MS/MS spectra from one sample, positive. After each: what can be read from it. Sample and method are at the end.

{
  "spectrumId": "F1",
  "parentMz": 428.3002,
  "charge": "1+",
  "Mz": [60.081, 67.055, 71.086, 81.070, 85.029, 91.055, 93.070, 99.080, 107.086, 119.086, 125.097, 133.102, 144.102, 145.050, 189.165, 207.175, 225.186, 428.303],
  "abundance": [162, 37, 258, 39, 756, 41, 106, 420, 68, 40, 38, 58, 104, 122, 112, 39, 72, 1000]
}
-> Level 3: CAR 16:2;O2 | C23H41NO6 | [M+H]+. Only the carbons, unsaturation and extra oxygens of the chain are known. Retention time: 233 s.
Annotated peaks: 60.081 C3H10N+; 67.055 C5H7+; 71.086 C5H11+; 81.070 C6H9+; 85.029 C4H5O2+; 91.055 C7H7+; 93.070 C7H9+; 99.080 C6H11O+; 107.086 C8H11+; 119.086 C9H11+; 125.097 C8H13O+; 133.102 C10H13+; 144.102 C7H14NO2+; 145.050 C6H9O4+; 189.165 C14H21+; 207.175 C14H23O+; 428.303 C23H42NO6+ (precursor)

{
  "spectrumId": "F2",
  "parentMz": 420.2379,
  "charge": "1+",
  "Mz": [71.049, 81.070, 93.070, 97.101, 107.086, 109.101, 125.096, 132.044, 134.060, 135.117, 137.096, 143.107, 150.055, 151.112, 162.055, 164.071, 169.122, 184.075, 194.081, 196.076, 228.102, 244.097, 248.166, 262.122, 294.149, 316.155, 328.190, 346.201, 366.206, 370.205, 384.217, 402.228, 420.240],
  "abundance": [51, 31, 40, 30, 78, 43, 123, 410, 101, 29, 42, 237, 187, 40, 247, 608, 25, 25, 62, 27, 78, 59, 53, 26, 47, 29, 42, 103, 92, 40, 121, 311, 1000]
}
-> Ion formula probably C23H34NO6+. (p = 0.74). Retention time: 217 s.
Annotated peaks: 71.049 C4H7O+; 81.070 C6H9+; 93.070 C7H9+; 97.101 C7H13+; 107.086 C8H11+; 109.101 C8H13+; 125.096 C8H13O+; 132.044 C8H6NO+; 134.060 C8H8NO+; 135.117 C10H15+; 137.096 C9H13O+; 143.107 C8H15O2+; 150.055 C8H8NO2+; 151.112 C10H15O+; 162.055 C9H8NO2+; 164.071 C9H10NO2+; 169.122 C10H17O2+; 184.075 C12H10NO+; 194.081 C10H12NO3+; 196.076 C13H10NO+; 228.102 C14H14NO2+; 244.097 C14H14NO3+; 316.155 C18H22NO4+; 328.190 C20H26NO3+ loss of C3H8O3; 346.201 C20H28NO4+ loss of C3H6O2; 366.206 C23H28NO3+ loss of 3 H2O; 384.217 C23H30NO4+ loss of 2 H2O; 402.228 C23H32NO5+ loss of H2O; 420.240 C23H34NO6+ (precursor)

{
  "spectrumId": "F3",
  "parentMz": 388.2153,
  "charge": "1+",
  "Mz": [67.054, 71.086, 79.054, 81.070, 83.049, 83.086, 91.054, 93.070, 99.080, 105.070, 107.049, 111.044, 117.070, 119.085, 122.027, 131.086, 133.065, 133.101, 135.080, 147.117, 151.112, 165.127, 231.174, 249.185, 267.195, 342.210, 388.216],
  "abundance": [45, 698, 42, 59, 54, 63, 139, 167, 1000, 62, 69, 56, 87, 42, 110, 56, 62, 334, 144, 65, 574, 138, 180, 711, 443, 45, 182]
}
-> Ion C19H34NO5S+, likely [M+H]+ of C19H33NO5S; structure open. (p = 0.84). Retention time: 218 s.
Annotated peaks: 67.054 C5H7+; 71.086 C5H11+; 79.054 C6H7+; 81.070 C6H9+; 83.049 C5H7O+; 83.086 C6H11+; 91.054 C7H7+; 93.070 C7H9+; 99.080 C6H11O+; 105.070 C8H9+; 107.049 C7H7O+; 111.044 C6H7O2+; 117.070 C9H9+; 119.085 C9H11+; 122.027 C3H8NO2S+; 131.086 C10H11+; 133.065 C9H9O+; 133.101 C10H13+; 135.080 C9H11O+; 147.117 C11H15+; 151.112 C10H15O+; 165.127 C11H17O+; 231.174 C16H23O+; 249.185 C16H25O2+; 267.195 C16H27O3+; 342.210 C18H32NO3S+ loss of CH2O2; 388.216 C19H34NO5S+ (precursor)

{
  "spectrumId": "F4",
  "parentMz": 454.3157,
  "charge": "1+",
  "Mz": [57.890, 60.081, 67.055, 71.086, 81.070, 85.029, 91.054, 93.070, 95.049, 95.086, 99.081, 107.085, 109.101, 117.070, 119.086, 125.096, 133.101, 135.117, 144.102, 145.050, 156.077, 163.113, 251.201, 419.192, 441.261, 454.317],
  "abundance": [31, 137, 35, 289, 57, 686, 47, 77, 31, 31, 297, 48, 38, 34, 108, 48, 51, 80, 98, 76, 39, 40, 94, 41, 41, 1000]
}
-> CAR 18:3;O2, C25H43NO6, [M+H]+; acylcarnitine by its class-specific fragments. Retention time: 250 s.
Annotated peaks: 60.081 C3H10N+; 67.055 C5H7+; 71.086 C5H11+; 81.070 C6H9+; 85.029 C4H5O2+; 91.054 C7H7+; 93.070 C7H9+; 95.049 C6H7O+; 95.086 C7H11+; 99.081 C6H11O+; 107.085 C8H11+; 109.101 C8H13+; 117.070 C9H9+; 119.086 C9H11+; 125.096 C8H13O+; 133.101 C10H13+; 135.117 C10H15+; 144.102 C7H14NO2+; 145.050 C6H9O4+; 163.113 C11H15O+; 251.201 C16H27O2+; 454.317 C25H44NO6+ (precursor)

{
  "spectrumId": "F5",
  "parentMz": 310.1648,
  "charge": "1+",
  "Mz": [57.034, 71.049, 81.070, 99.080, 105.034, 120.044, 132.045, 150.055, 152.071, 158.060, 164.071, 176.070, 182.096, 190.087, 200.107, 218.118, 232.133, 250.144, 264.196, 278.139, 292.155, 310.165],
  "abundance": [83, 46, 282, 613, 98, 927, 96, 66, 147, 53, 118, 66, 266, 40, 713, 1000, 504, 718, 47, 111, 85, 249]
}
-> Composition C16H24NO5+; not identified further. Class: Benzene and substituted derivatives. (p = 1.00). Retention time: 275 s.
Annotated peaks: 57.034 C3H5O+; 71.049 C4H7O+; 81.070 C6H9+; 99.080 C6H11O+; 105.034 C7H5O+; 120.044 C7H6NO+; 132.045 C8H6NO+; 150.055 C8H8NO2+; 152.071 C8H10NO2+; 158.060 C10H8NO+; 164.071 C9H10NO2+; 176.070 C10H10NO2+; 182.096 C13H12N+; 190.087 C11H12NO2+; 200.107 C13H14NO+; 218.118 C13H16NO2+ loss of C3H8O3; 232.133 C14H18NO2+ loss of C2H6O3; 250.144 C14H20NO3+ loss of C2H4O2; 278.139 C15H20NO4+ loss of CH4O; 292.155 C16H22NO4+ loss of H2O; 310.165 C16H24NO5+ (precursor)

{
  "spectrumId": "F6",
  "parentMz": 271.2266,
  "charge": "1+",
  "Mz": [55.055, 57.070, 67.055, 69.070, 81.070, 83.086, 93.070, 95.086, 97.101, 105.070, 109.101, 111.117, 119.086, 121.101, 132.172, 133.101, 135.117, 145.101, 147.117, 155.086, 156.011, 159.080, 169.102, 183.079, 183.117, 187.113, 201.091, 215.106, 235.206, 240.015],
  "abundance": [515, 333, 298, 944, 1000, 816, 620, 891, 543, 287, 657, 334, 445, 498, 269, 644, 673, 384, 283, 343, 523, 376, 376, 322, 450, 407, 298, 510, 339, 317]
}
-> Composition C16H31O3+; not identified further. (p = 0.99). Retention time: 244 s.
Annotated peaks: 55.055 C4H7+; 57.070 C4H9+; 67.055 C5H7+; 69.070 C5H9+; 81.070 C6H9+; 83.086 C6H11+; 93.070 C7H9+; 95.086 C7H11+; 97.101 C7H13+; 105.070 C8H9+; 109.101 C8H13+; 111.117 C8H15+; 119.086 C9H11+; 121.101 C9H13+; 133.101 C10H13+; 135.117 C10H15+; 145.101 C11H13+; 147.117 C11H15+; 235.206 C16H27O+ loss of 2 H2O

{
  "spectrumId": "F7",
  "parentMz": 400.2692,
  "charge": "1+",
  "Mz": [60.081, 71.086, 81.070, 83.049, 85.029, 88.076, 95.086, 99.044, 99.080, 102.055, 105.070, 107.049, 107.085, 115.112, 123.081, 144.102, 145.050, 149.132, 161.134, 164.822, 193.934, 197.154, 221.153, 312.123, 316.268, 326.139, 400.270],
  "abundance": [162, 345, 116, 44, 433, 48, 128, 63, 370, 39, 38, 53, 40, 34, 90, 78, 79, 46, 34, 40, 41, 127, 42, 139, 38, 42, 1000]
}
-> Lipid: CAR 14:2;O2 (C21H37NO6, [M+H]+). Only the carbons, unsaturation and extra oxygens of the chain are known. Retention time: 212 s.
Annotated peaks: 60.081 C3H10N+; 71.086 C5H11+; 81.070 C6H9+; 83.049 C5H7O+; 85.029 C4H5O2+; 88.076 C4H10NO+; 95.086 C7H11+; 99.044 C5H7O2+; 99.080 C6H11O+; 102.055 C4H8NO2+; 105.070 C8H9+; 107.049 C7H7O+; 107.085 C8H11+; 115.112 C7H15O+; 123.081 C8H11O+; 144.102 C7H14NO2+; 145.050 C6H9O4+; 149.132 C11H17+; 197.154 C12H21O2+; 221.153 C14H21O2+; 400.270 C21H38NO6+ (precursor)

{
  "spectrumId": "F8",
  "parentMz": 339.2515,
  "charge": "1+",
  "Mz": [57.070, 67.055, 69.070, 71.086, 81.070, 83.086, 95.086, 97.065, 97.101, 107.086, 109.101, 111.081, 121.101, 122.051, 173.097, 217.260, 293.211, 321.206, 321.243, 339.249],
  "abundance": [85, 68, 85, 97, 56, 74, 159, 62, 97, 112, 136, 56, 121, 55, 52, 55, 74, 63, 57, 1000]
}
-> Not annotated. Retention time: 275 s.

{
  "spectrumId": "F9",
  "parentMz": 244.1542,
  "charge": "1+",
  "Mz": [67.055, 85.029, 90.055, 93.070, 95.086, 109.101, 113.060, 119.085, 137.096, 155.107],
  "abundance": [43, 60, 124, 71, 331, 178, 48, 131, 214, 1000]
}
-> Composition C12H22NO4+; not identified further. (p = 1.00). Retention time: 196 s.
Annotated peaks: 67.055 C5H7+; 85.029 C4H5O2+; 90.055 C3H8NO2+; 93.070 C7H9+; 95.086 C7H11+; 109.101 C8H13+; 113.060 C6H9O2+; 119.085 C9H11+; 137.096 C9H13O+; 155.107 C9H15O2+ loss of C3H7NO2

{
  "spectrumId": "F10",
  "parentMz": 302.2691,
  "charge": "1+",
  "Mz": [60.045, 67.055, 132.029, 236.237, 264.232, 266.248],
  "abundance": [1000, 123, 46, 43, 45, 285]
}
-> Ion C17H36NO3+, likely [M+H]+ of C17H35NO3; structure open. (p = 0.96). Retention time: 254 s.
Annotated peaks: 60.045 C2H6NO+; 67.055 C5H7+; 236.237 C16H30N+ loss of CH6O3; 266.248 C17H32NO+ loss of 2 H2O
Structure candidates for C17H35NO3 [M+H]+, most likely first: 2-dodecyl-5-(hydroxymethyl)pyrrolidine-3,4-diol, CCCCCCCCCCCCC1NC(CO)C(O)C1O 8%; CCC(O)CCCCCCCCC1CCC(O)C(CO)N1 (in silico) 7%; 2-(hydroxymethyl)-6-undecylpiperidine-3,4-diol, CCCCCCCCCCCC1CC(O)C(O)C(CO)N1 4%; none of these 81%

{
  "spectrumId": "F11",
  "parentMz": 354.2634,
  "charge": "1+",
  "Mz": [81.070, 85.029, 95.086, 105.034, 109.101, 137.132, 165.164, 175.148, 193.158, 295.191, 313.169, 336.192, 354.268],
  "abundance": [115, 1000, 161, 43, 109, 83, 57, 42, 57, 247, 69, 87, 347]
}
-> [M+H]+ of CAR 13:2, C20H35NO4 (rule-based lipid annotation). Retention time: 266 s.
Annotated peaks: 81.070 C6H9+; 85.029 C4H5O2+; 95.086 C7H11+; 105.034 C7H5O+; 109.101 C8H13+; 137.132 C10H17+; 165.164 C12H21+; 175.148 C13H19+; 193.158 C13H21O+; 295.191 C17H27O4+ loss of C3H9N; 354.268 C20H36NO4+ (precursor)

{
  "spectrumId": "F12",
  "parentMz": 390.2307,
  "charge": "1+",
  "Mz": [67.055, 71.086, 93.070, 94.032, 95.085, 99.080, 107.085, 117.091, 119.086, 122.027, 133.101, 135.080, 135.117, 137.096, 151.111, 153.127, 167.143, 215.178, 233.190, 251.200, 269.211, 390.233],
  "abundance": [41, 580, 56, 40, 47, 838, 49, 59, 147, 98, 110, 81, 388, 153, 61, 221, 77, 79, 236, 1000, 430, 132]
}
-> Composition C19H36NO5S+; not identified further. (p = 0.93). Retention time: 222 s.
Annotated peaks: 67.055 C5H7+; 71.086 C5H11+; 93.070 C7H9+; 94.032 C2H8NOS+; 95.085 C7H11+; 99.080 C6H11O+; 107.085 C8H11+; 117.091 C6H13O2+; 119.086 C9H11+; 122.027 C3H8NO2S+; 133.101 C10H13+; 135.080 C9H11O+; 135.117 C10H15+; 137.096 C9H13O+; 151.111 C10H15O+; 153.127 C10H17O+; 167.143 C11H19O+; 215.178 C16H23+; 233.190 C16H25O+; 251.200 C16H27O2+; 269.211 C16H29O3+; 390.233 C19H36NO5S+ (precursor)

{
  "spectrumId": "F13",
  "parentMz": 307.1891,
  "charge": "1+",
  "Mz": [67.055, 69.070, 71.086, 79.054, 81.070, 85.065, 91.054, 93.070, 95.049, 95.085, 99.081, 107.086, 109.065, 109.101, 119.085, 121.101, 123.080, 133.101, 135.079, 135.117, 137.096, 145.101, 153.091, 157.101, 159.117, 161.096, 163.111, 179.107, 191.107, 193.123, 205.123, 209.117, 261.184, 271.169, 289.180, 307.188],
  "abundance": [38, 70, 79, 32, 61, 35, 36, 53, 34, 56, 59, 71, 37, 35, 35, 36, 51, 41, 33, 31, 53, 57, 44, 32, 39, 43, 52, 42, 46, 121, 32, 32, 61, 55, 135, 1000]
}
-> No annotation. Retention time: 246 s.

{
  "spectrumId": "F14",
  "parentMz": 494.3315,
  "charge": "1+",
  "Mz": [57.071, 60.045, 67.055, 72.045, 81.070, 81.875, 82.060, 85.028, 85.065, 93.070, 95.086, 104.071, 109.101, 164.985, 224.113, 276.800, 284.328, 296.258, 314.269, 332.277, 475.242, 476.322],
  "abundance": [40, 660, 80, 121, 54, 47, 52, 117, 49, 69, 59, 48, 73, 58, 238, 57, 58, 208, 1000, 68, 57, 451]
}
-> Ion C24H48NO9+, likely [M+H]+ of C24H47NO9; structure open. (p = 0.73). Retention time: 233 s.
Annotated peaks: 57.071 C4H9+; 60.045 C2H6NO+; 67.055 C5H7+; 72.045 C3H6NO+; 81.070 C6H9+; 85.028 C4H5O2+; 85.065 C5H9O+; 93.070 C7H9+; 95.086 C7H11+; 104.071 C4H10NO2+; 109.101 C8H13+; 224.113 C8H18NO6+; 296.258 C18H34NO2+; 314.269 C18H36NO3+; 476.322 C24H46NO8+ loss of H2O

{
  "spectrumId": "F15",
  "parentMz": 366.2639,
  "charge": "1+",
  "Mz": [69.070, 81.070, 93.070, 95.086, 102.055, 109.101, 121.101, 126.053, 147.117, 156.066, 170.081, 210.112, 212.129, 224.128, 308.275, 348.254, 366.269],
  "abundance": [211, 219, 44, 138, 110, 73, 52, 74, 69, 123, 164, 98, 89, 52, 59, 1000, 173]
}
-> Ion C21H36NO4+, likely [M+H]+ of C21H35NO4; structure open. (p = 0.73). Retention time: 272 s.
Annotated peaks: 69.070 C5H9+; 81.070 C6H9+; 93.070 C7H9+; 95.086 C7H11+; 102.055 C4H8NO2+; 109.101 C8H13+; 121.101 C9H13+; 147.117 C11H15+; 156.066 C7H10NO3+; 170.081 C8H12NO3+; 210.112 C11H16NO3+; 212.129 C11H18NO3+; 224.128 C12H18NO3+; 348.254 C21H34NO3+ loss of H2O

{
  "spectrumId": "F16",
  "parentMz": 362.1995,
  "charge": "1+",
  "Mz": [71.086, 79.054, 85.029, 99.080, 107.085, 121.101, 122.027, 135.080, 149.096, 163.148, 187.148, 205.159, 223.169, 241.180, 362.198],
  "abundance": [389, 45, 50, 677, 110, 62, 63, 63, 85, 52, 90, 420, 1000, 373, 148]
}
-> Best formula C17H31NO5S as [M+H]+; not identified further. Retention time: 203 s.
Annotated peaks: 71.086 C5H11+; 79.054 C6H7+; 85.029 C4H5O2+; 99.080 C6H11O+; 107.085 C8H11+; 121.101 C9H13+; 122.027 C3H8NO2S+; 135.080 C9H11O+; 149.096 C10H13O+; 163.148 C12H19+; 187.148 C14H19+; 205.159 C14H21O+; 223.169 C14H23O2+; 241.180 C14H25O3+; 362.198 C17H32NO5S+ (precursor)

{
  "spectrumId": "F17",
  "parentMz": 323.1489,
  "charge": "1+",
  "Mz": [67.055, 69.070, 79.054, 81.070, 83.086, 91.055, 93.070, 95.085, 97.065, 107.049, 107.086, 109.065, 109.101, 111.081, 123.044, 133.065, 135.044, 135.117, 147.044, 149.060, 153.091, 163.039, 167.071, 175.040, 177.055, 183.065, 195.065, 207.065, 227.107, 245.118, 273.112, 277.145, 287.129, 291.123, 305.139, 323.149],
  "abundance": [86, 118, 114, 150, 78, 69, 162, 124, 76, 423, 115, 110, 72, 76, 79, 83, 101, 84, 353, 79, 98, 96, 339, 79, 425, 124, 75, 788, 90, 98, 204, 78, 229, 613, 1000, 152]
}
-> Composition C17H23O6+; not identified further. (p = 0.99). Retention time: 255 s.
Annotated peaks: 67.055 C5H7+; 69.070 C5H9+; 79.054 C6H7+; 81.070 C6H9+; 83.086 C6H11+; 91.055 C7H7+; 93.070 C7H9+; 95.085 C7H11+; 97.065 C6H9O+; 107.049 C7H7O+; 107.086 C8H11+; 109.065 C7H9O+; 109.101 C8H13+; 111.081 C7H11O+; 123.044 C7H7O2+; 133.065 C9H9O+; 135.044 C8H7O2+; 135.117 C10H15+; 147.044 C9H7O2+; 149.060 C9H9O2+; 153.091 C9H13O2+; 163.039 C9H7O3+; 167.071 C9H11O3+; 175.040 C10H7O3+; 177.055 C10H9O3+; 183.065 C9H11O4+; 195.065 C10H11O4+; 207.065 C11H11O4+; 227.107 C15H15O2+ loss of C2H8O4; 245.118 C15H17O3+ loss of C2H6O3; 273.112 C16H17O4+ loss of CH6O2; 291.123 C16H19O5+ loss of CH4O; 305.139 C17H21O5+ loss of H2O; 323.149 C17H23O6+ (precursor)

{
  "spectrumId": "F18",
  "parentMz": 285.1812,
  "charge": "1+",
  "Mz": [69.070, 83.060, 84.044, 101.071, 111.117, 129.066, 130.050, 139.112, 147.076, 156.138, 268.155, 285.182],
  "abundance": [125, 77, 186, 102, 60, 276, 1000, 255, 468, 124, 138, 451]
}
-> Composition C14H25N2O4+; not identified further. Class: Carboxylic acids and derivatives. (p = 1.00). Retention time: 202 s.
Annotated peaks: 69.070 C5H9+; 83.060 C4H7N2+; 84.044 C4H6NO+; 101.071 C4H9N2O+; 111.117 C8H15+; 129.066 C5H9N2O2+; 130.050 C5H8NO3+; 139.112 C9H15O+; 147.076 C5H11N2O3+; 156.138 C9H18NO+; 268.155 C14H22NO4+ loss of NH3; 285.182 C14H25N2O4+ (precursor)

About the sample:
Sample origin: Homo sapiens
MS platform: Q Exactive
Material: skin swab
Clinical group: Staphylococcus aureus device infection
Time: day 6
Method: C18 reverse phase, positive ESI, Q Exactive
Treatment: bacteriophage therapy with antibiotics
Extract: ethanol-water (1:1)
Data set: Bacteriophage
Keywords: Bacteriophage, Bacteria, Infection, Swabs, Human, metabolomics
